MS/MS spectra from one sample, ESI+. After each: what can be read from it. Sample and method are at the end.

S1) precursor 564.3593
> 87.0442 11 = C4H7O2+
> 89.0598 100 = C4H9O2+ from *CCOCCO
> 133.0860 64 = C6H13O3+ from *CCOCCOCCO
> 177.1123 18 = C8H17O4+ from *CCOCCOCCOCCO
What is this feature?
Neutral formula C24H50O13 ([M+NH4]+); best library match dodecaethylene glycol, SMILES O(CCO)CCOCCOCCOCCOCCOCCOCCOCCOCCOCCOCCO. Compound class: Organic oxygen compounds > Organooxygen compounds. Eluted at 143 s.

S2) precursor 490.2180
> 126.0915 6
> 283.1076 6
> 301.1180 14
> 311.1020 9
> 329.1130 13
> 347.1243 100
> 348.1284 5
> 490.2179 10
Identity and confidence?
Unknown. Eluted at 143 s.

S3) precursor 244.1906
> 56.0500 4 = C3H6N+ (loss of C10H20O3)
> 95.0856 6 = C7H11+ (loss of C6H15NO3)
> 109.1013 9 = C8H13+ (loss of C5H13NO3)
> 133.0649 4 = C9H9O+ (loss of C4H17NO2)
> 140.1070 8 = C8H14NO+ (loss of C5H12O2)
> 154.1227 38 = C9H16NO+ (loss of C4H10O2)
> 158.1177 21 = C8H16NO2+ (loss of C5H10O)
> 168.1384 10 = C10H18NO+ (loss of C3H8O2)
> 172.1333 100 = C9H18NO2+ (loss of C4H8O)
> 186.1490 16 = C10H20NO2+ (loss of C3H6O)
> 229.1118 6
> 244.1901 8 = precursor
Identity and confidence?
Ion formula C13H26NO3+; adduct and structure open. Estimated probability 0.99. Eluted at 144 s.

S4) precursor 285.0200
> 92.0495 16 = C6H6N+ (loss of C4H4ClN3O2S)
> 108.0444 36 = C6H6NO+ (loss of C4H4ClN3OS)
> 156.0114 100 = C6H6NO2S+ (loss of C4H4ClN3)
> 285.0204 13 = precursor
Best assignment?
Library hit: Sulfachloropyridazine; C10H9ClN4O2S; [M+H]+; Nc1ccc(S(=O)(=O)Nc2ccc(Cl)nn2)cc1. Could also be Sulfaclozine (Nc1ccc(S(=O)(=O)Nc2cncc(Cl)n2)cc1). Compound class: Benzene and substituted derivatives. Eluted at 145 s.

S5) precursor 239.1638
> 69.0329 20 = C4H5O+ (loss of C10H18O2)
> 69.0693 6 = C5H9+ (loss of C9H14O3)
> 81.0691 10 = C6H9+ (loss of C8H14O3)
> 90.0904 34
> 93.0699 7 = C7H9+ (loss of C7H14O3)
> 95.0856 11 = C7H11+ (loss of C7H12O3)
> 97.0638 7
> 105.0700 6 = C8H9+ (loss of C6H14O3)
> 107.0856 8 = C8H11+ (loss of C6H12O3)
> 109.1013 9 = C8H13+ (loss of C6H10O3)
> 119.0856 21 = C9H11+ (loss of C5H12O3)
> 120.0810 9
> 121.1012 9
> 123.0805 31 = C8H11O+ (loss of C6H12O2)
> 133.1013 9 = C10H13+ (loss of C4H10O3)
> 135.0804 7 = C9H11O+ (loss of C5H12O2)
> 135.1169 10 = C10H15+ (loss of C4H8O3)
> 137.0961 10 = C9H13O+ (loss of C5H10O2)
> 147.1167 5 = C11H15+ (loss of C3H8O3)
> 149.0964 16 = C10H13O+ (loss of C4H10O2)
> 151.0391 11
> 151.0863 14
> 152.0424 17
> 159.1170 13 = C12H15+ (loss of C2H8O3)
> 161.1326 7 = C12H17+ (loss of C2H6O3)
> 164.0698 13
> 175.1482 31 = C13H19+ (loss of CH2O2 + H2O)
> 179.1068 100 = C11H15O2+ (loss of C3H8O)
> 192.0745 5
> 192.1017 6
> 193.1588 51 = C13H21O+ (loss of CH2O2)
> 197.0927 9
> 203.1431 8 = C14H19O+ (loss of 2 H2O)
> 220.0698 9
> 220.0980 6
> 221.1520 15
Best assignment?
Likely formula C14H22O3 ([M+H]+, ion C14H23O3+). Estimated probability 0.91. Eluted at 147 s.

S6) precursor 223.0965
> 83.0493 7 = C5H7O+ (loss of C7H8O3)
> 93.0700 6 = C7H9+ (loss of C5H6O4)
> 95.0856 9 = C7H11+ (loss of C5H4O4)
> 99.0441 20 = C5H7O2+ (loss of C7H8O2)
> 111.0805 6 = C7H11O+ (loss of C5H4O3)
> 117.0700 10 = C9H9+ (loss of C3H6O4)
> 119.0858 4 = C9H11+ (loss of C3H4O4)
> 121.0649 7 = C8H9O+ (loss of C4H6O3)
> 136.0759 5
> 137.0599 9 = C8H9O2+ (loss of C4H6O2)
> 145.0649 58 = C10H9O+ (loss of C2H6O3)
> 149.0233 5 = C8H5O3+ (loss of C4H10O)
> 149.0599 6 = C9H9O2+ (loss of C3H6O2)
> 151.0390 16 = C8H7O3+ (loss of C4H8O)
> 159.1169 5
> 161.0598 16 = C10H9O2+ (loss of C2H6O2)
> 165.0911 6 = C10H13O2+ (loss of C2H2O2)
> 173.0598 33 = C11H9O2+ (loss of CH6O2)
> 177.0549 7 = C10H9O3+ (loss of C2H6O)
> 177.0903 6 = C11H13O2+ (loss of CH2O2)
> 186.0900 4
> 187.1121 5
> 189.0036 5
> 191.0703 17 = C11H11O3+ (loss of CH4O)
> 193.0859 4 = C11H13O3+ (loss of CH2O)
> 205.0502 6
> 205.0860 100 = C12H13O3+ (loss of H2O)
> 205.1227 7
> 206.0902 5
> 223.0967 17 = precursor
Best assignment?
Likely formula C12H14O4 ([M+H]+, ion C12H15O4+). Estimated probability 0.95. Eluted at 147 s.

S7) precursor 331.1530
> 91.0543 9 = C7H7+
> 119.0493 11 = C8H7O+
> 121.0649 4 = C8H9O+
> 129.0699 7 = C10H9+
> 131.0492 4 = C9H7O+
> 137.0598 65 = C8H9O2+ (loss of C11H14O3)
> 149.0599 20 = C9H9O2+ (loss of C10H14O3)
> 151.0755 100 = C9H11O2+ (loss of C10H12O3)
> 157.0651 10 = C11H9O+ (loss of C8H14O4)
> 161.0599 15 = C10H9O2+ (loss of C9H14O3)
> 163.0755 23 = C10H11O2+ (loss of C9H12O3)
> 165.0912 5 = C10H13O2+ (loss of C9H10O3)
> 167.0855 5 = C13H11+ (loss of C6H12O5)
> 175.0757 4 = C11H11O2+ (loss of C8H12O3)
> 189.0911 33 = C12H13O2+ (loss of C7H10O3)
> 195.0806 14 = C14H11O+ (loss of C5H12O4)
> 207.1016 4 = C12H15O3+ (loss of C7H8O2)
> 221.0605 8
> 221.0959 7 = C16H13O+ (loss of C3H10O4)
> 223.0755 10
> 225.0911 12 = C15H13O2+ (loss of C4H10O3)
> 227.1069 34 = C15H15O2+ (loss of C4H8O3)
> 231.1133 5
> 249.0911 5 = C17H13O2+ (loss of C2H10O3)
> 253.0860 20 = C16H13O3+ (loss of C3H10O2)
> 253.1221 14 = C17H17O2+ (loss of C2H6O3)
> 255.1015 30 = C16H15O3+ (loss of C3H8O2)
> 267.1016 4 = C17H15O3+ (loss of C2H8O2)
> 281.1168 5 = C18H17O3+ (loss of CH6O2)
> 285.1118 20 = C17H17O4+ (loss of C2H6O)
> 287.1274 32 = C17H19O4+ (loss of C2H4O)
> 313.1433 8 = C19H21O4+ (loss of H2O)
Best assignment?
Ion formula C19H23O5+; adduct and structure open. Estimated probability 1.00. Eluted at 148 s.

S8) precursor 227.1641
> 67.0546 5 = C5H7+ (loss of C8H16O3)
> 69.0338 6
> 69.0703 5 = C5H9+ (loss of C8H14O3)
> 71.0495 21 = C4H7O+ (loss of C9H16O2)
> 81.0701 8 = C6H9+ (loss of C7H14O3)
> 85.0650 6 = C5H9O+ (loss of C8H14O2)
> 93.0700 13 = C7H9+ (loss of C6H14O3)
> 95.0856 10 = C7H11+ (loss of C6H12O3)
> 97.0649 8 = C6H9O+ (loss of C7H14O2)
> 99.0441 12 = C5H7O2+ (loss of C8H16O)
> 99.0805 18
> 105.0699 13 = C8H9+ (loss of C5H14O3)
> 107.0856 16 = C8H11+ (loss of C5H12O3)
> 109.0650 4 = C7H9O+ (loss of C6H14O2)
> 109.1013 100 = C8H13+ (loss of C5H10O3)
> 119.0856 6 = C9H11+ (loss of C4H12O3)
> 121.1012 17
> 123.0805 29 = C8H11O+ (loss of C5H12O2)
> 123.1168 7 = C9H15+ (loss of C4H8O3)
> 125.0961 9
> 127.0754 9 = C7H11O2+ (loss of C6H12O)
> 127.1118 33 = C8H15O+ (loss of C5H8O2)
> 131.0856 5 = C10H11+ (loss of C3H12O3)
> 133.1012 14 = C10H13+ (loss of C3H10O3)
> 135.0805 5
> 137.0962 5 = C9H13O+ (loss of C4H10O2)
> 149.1326 14 = C11H17+ (loss of C2H6O3)
> 151.1119 52 = C10H15O+ (loss of C3H8O2)
> 153.0910 4 = C9H13O2+ (loss of C4H10O)
> 163.1483 9 = C12H19+ (loss of CH2O2 + H2O)
> 167.1431 7 = C11H19O+ (loss of C2H4O2)
> 169.1224 11 = C10H17O2+ (loss of C3H6O)
> 173.1326 11 = C13H17+ (loss of 3 H2O)
> 191.1430 19 = C13H19O+ (loss of 2 H2O)
> 209.1537 32 = C13H21O2+ (loss of H2O)
> 227.1628 7 = precursor
What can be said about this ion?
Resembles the [M+H]+ spectrum of 7-methylidene-10-oxo-4-propan-2-ylundec-5-enoic acid (C=C(C=CC(CCC(=O)O)C(C)C)CCC(C)=O, m/z 253.1798); the precursor differs by -C2H2. So [M+H]+ of C13H22O3. Likely change: C2H2 fewer. The link is tentative. Eluted at 148 s.

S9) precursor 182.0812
> 91.0543 4 = C7H7+ (loss of C2H5NO3)
> 95.0493 5 = C6H7O+ (loss of C3H5NO2)
> 95.0855 4 = C7H11+ (loss of C2HNO3)
> 107.0856 6 = C8H11+ (loss of CHNO3)
> 108.0809 6 = C7H10N+ (loss of C2H2O3)
> 113.9638 16
> 118.0652 100 = C8H8N+ (loss of CH2O2 + H2O)
> 121.1012 7
> 123.1170 5
> 131.9743 8
> 133.0285 7 = C8H5O2+ (loss of CH7NO)
> 136.0757 16 = C8H10NO+ (loss of CH2O2)
> 137.0600 11 = C8H9O2+ (loss of CH3NO)
> 139.0755 14 = C8H11O2+ (loss of HNCO)
> 146.0602 18 = C9H8NO+ (loss of 2 H2O)
> 149.0235 10
> 154.0863 6 = C8H12NO2+ (loss of CO)
> 163.0392 8
> 164.0708 69 = C9H10NO2+ (loss of H2O)
> 165.0549 6 = C9H9O3+ (loss of NH3)
> 182.0811 11 = precursor
What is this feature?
Ion formula C9H12NO3+; adduct and structure open. Estimated probability 1.00. Eluted at 150 s.

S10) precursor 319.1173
> 137.0598 4 = C8H9O2+ (loss of C9H10O4)
> 149.0599 34 = C9H9O2+ (loss of C8H10O4)
> 151.0391 62 = C8H7O3+ (loss of C9H12O3)
> 177.0547 100 = C10H9O3+ (loss of C7H10O3)
> 178.0581 4
> 195.1127 4
> 213.0911 4 = C14H13O2+ (loss of C3H6O4)
> 241.0860 7 = C15H13O3+ (loss of C2H6O3)
> 273.1120 12 = C16H17O4+ (loss of CH2O2)
> 301.1064 6 = C17H17O5+ (loss of H2O)
What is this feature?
Likely formula C17H18O6 ([M+H]+, ion C17H19O6+). Estimated probability 1.00. Eluted at 150 s.
Possible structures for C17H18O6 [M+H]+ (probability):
  41% COc1cc(C(=O)C(CO)c2ccc(O)c(OC)c2)ccc1O
  18% Erone, COc1cc(C(=O)C(CO)Oc2ccccc2OC)ccc1O
  7% COc1ccc(C(=O)C(O)Cc2ccc(O)c(OC)c2)c(O)c1
  4% COc1ccc(O)c(C(=O)C(CO)c2ccc(OC)c(O)c2)c1
  30% none of these

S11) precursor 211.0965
> 105.0699 5 = C8H9+ (loss of C3H6O4)
> 124.0519 4
> 133.0648 5 = C9H9O+ (loss of C2H6O3)
> 139.0753 8 = C8H11O2+ (loss of C3H4O2)
> 150.0676 14 = C9H10O2+•
> 162.0677 31 = C10H10O2+•
> 165.0911 100 = C10H13O2+ (loss of CH2O2)
> 193.0860 100 = C11H13O3+ (loss of H2O)
> 194.0895 4
Annotation?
Likely formula C11H14O4 ([M+H]+, ion C11H15O4+). Class: Organooxygen compounds. Estimated probability 0.95. Eluted at 151 s.
Possible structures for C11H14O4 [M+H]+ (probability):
  15% Methylxanthoxylin, COc1cc(OC)c(C(C)=O)c(O)c1C
  11% Bancroftinone, COc1cc(O)c(C(C)=O)c(OC)c1C
  5% Dehydromadisone, CCc1c(O)cc(OC)c(C(C)=O)c1O
  69% none of these

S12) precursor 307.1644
> 124.0757 5 = C7H10NO+ (loss of C9H13NO3)
> 126.0914 6 = C7H12NO+ (loss of C9H11NO3)
> 136.0757 11 = C8H10NO+ (loss of C8H13NO3)
> 138.0914 27 = C8H12NO+ (loss of C8H11NO3)
> 150.0551 5 = C8H8NO2+ (loss of C8H15NO2)
> 152.0707 18 = C8H10NO2+ (loss of C8H13NO2)
> 164.0708 100 = C9H10NO2+ (loss of C7H13NO2)
> 170.0814 5 = C8H12NO3+ (loss of C8H11NO)
> 182.0813 25 = C9H12NO3+ (loss of C7H11NO)
> 203.0702 6 = C12H11O3+ (loss of C4H12N2O)
> 289.1535 4 = C16H21N2O3+ (loss of H2O)
> 307.1613 6
What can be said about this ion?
Ion formula C16H23N2O4+; adduct and structure open. Estimated probability 0.99. Eluted at 152 s.

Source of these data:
Organism or sample type: Homo sapiens
Instrument: Q Exactive
This injection: extract: ethanol-water (9:1); method: C18 positive ESI, Q Exactive; clinical group: healthy; material: feces
Study: Amerindians UrbanizationGradient
